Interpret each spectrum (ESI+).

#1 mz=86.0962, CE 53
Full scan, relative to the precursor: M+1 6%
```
53.9935: 20
56.0500: 42 = C3H6N+
58.0655: 80 = C3H8N+
71.0733: 77
86.0968: 100 = C5H12N+ (precursor)
```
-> The ion is C5H12N+. Class: Organonitrogen compounds. Confidence 1.00. RT = 1886 s

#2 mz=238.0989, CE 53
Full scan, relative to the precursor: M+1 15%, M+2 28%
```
89.0388: 9 = C7H5+
99.0002: 3
115.0546: 7 = C9H7+
116.0623: 6
125.0157: 100 = C7H6Cl+
128.0623: 10
129.0701: 6 = C10H9+
130.0775: 3
153.0696: 4
154.0775: 5
179.0627: 5 = C11H12Cl+
207.0579: 4
220.0893: 6 = C13H15ClN+
238.1000: 16 = C13H17ClNO+ (precursor)
```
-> The ion is C13H17ClNO+. Class: Benzene and substituted derivatives. Confidence 1.00. RT = 1910 s

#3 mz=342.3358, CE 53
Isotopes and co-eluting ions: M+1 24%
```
57.0703: 31 = C4H9+
69.0701: 14 = C5H9+
91.9505: 25
140.1746: 17
155.9249: 19
283.2636: 100 = C18H35O2+
342.3379: 20 = C21H44NO2+ (precursor)
```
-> The ion is C21H44NO2+. Confidence 0.98. RT = 1903 s

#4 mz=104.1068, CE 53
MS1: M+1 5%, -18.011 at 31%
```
58.0656: 20 = C3H8N+ dimethyliminium
59.0734: 2
60.0812: 29 = C3H10N+ protonated trimethylamine
104.1073: 100 = C5H14NO+ (precursor)
```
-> [M]+ of C5H14NO: Choline, C[N+](C)(C)CCO. Class: Organonitrogen compounds. Confidence 0.92. RT = 1928 s.
Possible structures for C5H14NO [M]+ (probability): Choline, C[N+](C)(C)CCO 92%; something else 8%

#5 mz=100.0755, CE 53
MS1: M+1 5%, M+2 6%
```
51.9504: 7
58.0289: 10 = C2H4NO+
59.0060: 9
60.0448: 100 = C2H6NO+
```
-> The ion is C5H10NO+. Confidence 0.99. RT = 1868 s

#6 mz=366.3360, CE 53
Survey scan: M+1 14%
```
55.0547: 53 = C4H7+
67.0546: 83 = C5H7+
69.0703: 28 = C5H9+
79.0543: 36 = C6H7+
81.0299: 27
81.0700: 58 = C6H9+
125.8336: 28
150.1900: 30
231.9984: 30
366.3385: 100 = C23H44NO2+ (precursor)
```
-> The ion is C23H44NO2+. Confidence 0.99. RT = 1907 s

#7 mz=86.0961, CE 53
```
56.0499: 34 = C3H6N+
58.0655: 36 = C3H8N+
71.0732: 100
86.0966: 80 = C5H12N+ (precursor)
```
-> The ion is C5H12N+. Class: Organonitrogen compounds. Confidence 1.00. RT = 1928 s

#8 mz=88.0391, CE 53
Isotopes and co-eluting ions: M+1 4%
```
58.0657: 8
59.0733: 4
70.0290: 4
70.0655: 8
71.0130: 100 = C3H3O2+
88.0397: 18 = C3H6NO2+ (precursor)
```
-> The ion is C3H6NO2+. Confidence 1.00. RT = 1846 s

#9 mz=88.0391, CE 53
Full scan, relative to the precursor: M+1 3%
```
50.9316: 2
58.0656: 4
70.0290: 4
70.0655: 8
71.0131: 100 = C3H3O2+
83.8707: 3
88.0398: 16 = C3H6NO2+ (precursor)
```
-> The ion is C3H6NO2+. Confidence 1.00. RT = 1910 s

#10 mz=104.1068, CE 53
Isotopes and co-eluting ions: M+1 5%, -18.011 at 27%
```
58.0656: 49 = C3H8N+ dimethyliminium
59.0734: 4
60.0813: 77 = C3H10N+ protonated trimethylamine
91.9518: 3
104.1073: 100 = C5H14NO+ (precursor)
```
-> [M]+ of C5H14NO: Choline, C[N+](C)(C)CCO. Class: Organonitrogen compounds. Confidence 0.92. RT = 1864 s.
Possible structures for C5H14NO [M]+ (probability): Choline, C[N+](C)(C)CCO 92%; something else 8%

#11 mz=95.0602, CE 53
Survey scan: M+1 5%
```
54.0344: 100 = C3H4N+
55.0422: 3
82.0180: 2
93.0854: 2
```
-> The ion is C5H7N2+. Confidence 1.00. RT = 1871 s

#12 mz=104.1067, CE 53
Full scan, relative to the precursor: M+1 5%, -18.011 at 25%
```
58.0656: 53 = C3H8N+ dimethyliminium
59.0734: 5
60.0812: 70 = C3H10N+ protonated trimethylamine
104.1073: 100 = C5H14NO+ (precursor)
```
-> [M]+ of C5H14NO: Choline, C[N+](C)(C)CCO. Class: Organonitrogen compounds. Confidence 0.92. RT = 1885 s.
Possible structures for C5H14NO [M]+ (probability): Choline, C[N+](C)(C)CCO 92%; something else 8%

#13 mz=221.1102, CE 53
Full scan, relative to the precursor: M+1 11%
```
62.0062: 17 = CH4NS+
69.0257: 12
71.9907: 17 = C2H2NS+
90.0376: 27 = C3H8NS+
105.0704: 22 = C8H9+
136.0986: 13
164.0531: 16 = C9H10NS+
168.1725: 15
189.9525: 16
221.1111: 100 = C12H17N2S+ (precursor)
```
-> Xylazine, Cc1cccc(C)c1NC1=NCCCS1 or a close isomer (C12H16N2S, [M+H]+). Class: Benzene and substituted derivatives. Confidence 0.90. RT = 1850 s.
Possible structures for C12H16N2S [M+H]+ (probability): Xylazine, Cc1cccc(C)c1NC1=NCCCS1 46%; something else 54%

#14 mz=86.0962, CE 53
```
51.0222: 10
56.0499: 41 = C3H6N+
58.0656: 39 = C3H8N+
71.0732: 100
78.0415: 10
86.0966: 74 = C5H12N+ (precursor)
```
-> The ion is C5H12N+. Class: Organonitrogen compounds. Confidence 1.00. RT = 1907 s

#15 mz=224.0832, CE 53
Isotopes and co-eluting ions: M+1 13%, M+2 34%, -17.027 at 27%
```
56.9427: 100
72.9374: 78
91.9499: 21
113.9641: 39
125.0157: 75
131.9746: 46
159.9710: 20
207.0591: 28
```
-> Unknown. RT = 1858 s

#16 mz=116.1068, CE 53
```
70.0654: 100 = C4H8N+
71.0131: 54
88.0397: 20
91.9508: 10
98.1034: 6
116.1067: 6 = C6H14NO+ (precursor)
```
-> The ion is C6H14NO+. Confidence 1.00. RT = 1847 s

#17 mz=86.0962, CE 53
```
50.9689: 7
56.0499: 11 = C3H6N+
58.0655: 39 = C3H8N+
71.0733: 72
80.0570: 8
86.0966: 100 = C5H12N+ (precursor)
```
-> The ion is C5H12N+. Class: Organonitrogen compounds. Confidence 1.00. RT = 1861 s

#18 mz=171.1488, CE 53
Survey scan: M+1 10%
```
55.0548: 56 = C4H7+
57.0706: 51 = C4H9+
72.0447: 100 = C3H6NO+
76.0842: 46
95.0827: 43
103.1393: 43
```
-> The ion is C9H19N2O+. Confidence 0.90. RT = 1865 s

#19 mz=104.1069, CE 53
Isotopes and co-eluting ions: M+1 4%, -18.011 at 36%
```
58.0656: 35 = C3H8N+
60.0812: 33 = C3H10N+
84.0596: 3
104.1073: 100 = C5H14NO+ (precursor)
```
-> The ion is C5H14NO+. Class: Organonitrogen compounds. Confidence 1.00. RT = 1907 s

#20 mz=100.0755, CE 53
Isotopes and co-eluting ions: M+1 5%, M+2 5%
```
58.0291: 14 = C2H4NO+
59.0324: 13
60.0448: 100 = C2H6NO+
90.0361: 8
```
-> The ion is C5H10NO+. Confidence 0.99. RT = 1893 s

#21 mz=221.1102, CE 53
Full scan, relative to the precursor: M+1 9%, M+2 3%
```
57.9871: 11
71.9906: 19 = C2H2NS+
73.0108: 14 = C3H5S+
90.0375: 48 = C3H8NS+
170.1567: 12
174.0677: 14
221.1110: 100 = C12H17N2S+ (precursor)
```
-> Xylazine, Cc1cccc(C)c1NC1=NCCCS1 or a close isomer (C12H16N2S, [M+H]+). Class: Benzene and substituted derivatives. Confidence 0.91. RT = 1939 s.
Possible structures for C12H16N2S [M+H]+ (probability): Xylazine, Cc1cccc(C)c1NC1=NCCCS1 42%; N-(2,4-dimethylphenyl)-5,6-dihydro-4H-1,3-thiazin-2-amine, Cc1ccc(NC2=NCCCS2)c(C)c1 4%; something else 54%

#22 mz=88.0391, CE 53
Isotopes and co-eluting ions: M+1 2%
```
58.0657: 5
70.0654: 10
71.0130: 100 = C3H3O2+
88.0397: 18 = C3H6NO2+ (precursor)
```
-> The ion is C3H6NO2+. Confidence 1.00. RT = 1889 s

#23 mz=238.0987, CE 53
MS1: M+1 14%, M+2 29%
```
56.9805: 4
67.0543: 4 = C5H7+
89.0389: 6 = C7H5+
94.8953: 4
115.0550: 11 = C9H7+
116.0627: 5
125.0155: 100 = C7H6Cl+
128.0624: 6
129.0696: 8 = C10H9+
163.0320: 4 = C10H8Cl+
179.0626: 9
220.0893: 7
238.1008: 12 = C13H17ClNO+ (precursor)
```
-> Level 3: C13H16ClNO | [M+H]+ | Ketamine or isomer | C1CCC(NC)(c2ccccc2Cl)C(=O)C1. Class: Benzenoids / Benzene and substituted derivatives. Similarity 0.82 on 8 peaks. RT = 1931 s

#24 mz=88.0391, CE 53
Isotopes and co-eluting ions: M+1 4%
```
58.0231: 3
65.0972: 3
70.0292: 4 = C3H4NO+
70.0655: 9
71.0130: 100 = C3H3O2+
88.0397: 18 = C3H6NO2+ (precursor)
```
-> The ion is C3H6NO2+. Confidence 1.00. RT = 1868 s

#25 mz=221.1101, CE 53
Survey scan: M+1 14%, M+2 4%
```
62.0062: 20 = CH4NS+
62.9815: 15
71.9903: 25 = C2H2NS+
90.0373: 31 = C3H8NS+
191.9327: 18
221.1110: 100 = C12H17N2S+ (precursor)
```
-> [M+H]+ of C12H16N2S: Xylazine, Cc1cccc(C)c1NC1=NCCCS1. Class: Benzene and substituted derivatives. Confidence 0.96. RT = 1917 s.
Possible structures for C12H16N2S [M+H]+ (probability): Xylazine, Cc1cccc(C)c1NC1=NCCCS1 96%; something else 4%

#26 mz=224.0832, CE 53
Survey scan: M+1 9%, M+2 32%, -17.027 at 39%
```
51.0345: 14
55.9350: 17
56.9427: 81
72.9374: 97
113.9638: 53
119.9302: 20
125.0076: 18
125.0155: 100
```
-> Unknown. RT = 1903 s

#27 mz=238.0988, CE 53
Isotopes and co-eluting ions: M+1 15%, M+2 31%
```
67.0544: 3 = C5H7+
89.0388: 12 = C7H5+
99.0001: 6 = C5H4Cl+
115.0544: 8 = C9H7+
116.0625: 10 = C9H8+•
125.0156: 100 = C7H6Cl+
128.0624: 17 = C10H8+•
129.0697: 6 = C10H9+
163.0313: 6 = C10H8Cl+
179.0630: 9
207.0571: 4
220.0890: 11
238.1002: 18 = C13H17ClNO+ (precursor)
```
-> Formula C13H16ClNO, ion [M+H]+. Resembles Ketamine (CNC1(c2ccccc2Cl)CCCCC1=O) but not peak for peak; possibly an isomer. Compound class: Benzenoids > Benzene and substituted derivatives. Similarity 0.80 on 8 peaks. RT = 1889 s

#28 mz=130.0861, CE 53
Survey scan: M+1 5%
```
57.0704: 43 = C4H9+
71.0130: 100 = C3H3O2+
84.0812: 72 = C5H10N+
88.0393: 53 = C3H6NO2+
101.9182: 38
```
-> The ion is C6H12NO2+. Confidence 0.99. RT = 1878 s

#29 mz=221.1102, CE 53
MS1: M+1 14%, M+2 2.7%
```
71.9907: 19 = C2H2NS+
84.0080: 16
90.0374: 48 = C3H8NS+
116.0924: 19
199.7963: 19
221.1111: 100 = C12H17N2S+ (precursor)
```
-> [M+H]+ of C12H16N2S: Xylazine, Cc1cccc(C)c1NC1=NCCCS1. Class: Benzene and substituted derivatives. Confidence 0.96. RT = 1875 s.
Possible structures for C12H16N2S [M+H]+ (probability): Xylazine, Cc1cccc(C)c1NC1=NCCCS1 96%; something else 4%

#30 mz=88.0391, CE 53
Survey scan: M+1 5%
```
58.0655: 6
63.0187: 3
63.0351: 2
70.0289: 3
70.0654: 9
71.0130: 100 = C3H3O2+
83.0927: 3
88.0396: 20 = C3H6NO2+ (precursor)
```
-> The ion is C3H6NO2+. Confidence 1.00. RT = 1932 s

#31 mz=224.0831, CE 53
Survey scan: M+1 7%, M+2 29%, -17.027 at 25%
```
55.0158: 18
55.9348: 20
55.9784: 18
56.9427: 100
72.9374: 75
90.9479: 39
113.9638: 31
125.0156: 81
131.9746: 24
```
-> Not annotated. RT = 1928 s

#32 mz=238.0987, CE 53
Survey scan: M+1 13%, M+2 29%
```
67.0546: 5 = C5H7+
89.0388: 7 = C7H5+
98.9999: 5 = C5H4Cl+
115.0548: 7 = C9H7+
116.0625: 9
125.0156: 100 = C7H6Cl+
128.0624: 9
129.0706: 7 = C10H9+
153.0706: 4
163.0317: 7 = C10H8Cl+
179.0634: 7
207.0577: 6
220.0899: 6
238.1003: 17 = C13H17ClNO+ (precursor)
```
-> [M+H]+ of C13H16ClNO. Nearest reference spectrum Ketamine, c1cccc(C2(NC)CCCCC2=O)c1Cl; the fit is partial, so an isomer is as likely. Compound class: Benzene and substituted derivatives. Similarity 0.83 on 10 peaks. RT = 1868 s

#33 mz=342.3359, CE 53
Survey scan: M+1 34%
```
57.0703: 39 = C4H9+
84.9835: 21
228.8822: 26
253.7338: 21
283.2636: 100 = C18H35O2+
342.3354: 25 = C21H44NO2+ (precursor)
```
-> The ion is C21H44NO2+. Confidence 0.98. RT = 1925 s.
Possible structures for C21H44NO2 [M]+ (probability): hexadecanoylcholine, CCCCCCCCCCCCCCCC(=O)OCC[N+](C)(C)C 35%; something else 65%

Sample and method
Species: Rattus norvegicus
Mass spectrometer: Thermo Q Exactive Orbitrap
Preparation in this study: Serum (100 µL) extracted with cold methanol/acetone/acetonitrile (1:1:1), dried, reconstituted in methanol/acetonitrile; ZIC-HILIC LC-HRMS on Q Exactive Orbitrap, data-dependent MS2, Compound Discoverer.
Dose: 15 mg/kg/day
Time: 3 weeks treatment
Health: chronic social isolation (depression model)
Material: serum
Treatment: fluoxetine
Study: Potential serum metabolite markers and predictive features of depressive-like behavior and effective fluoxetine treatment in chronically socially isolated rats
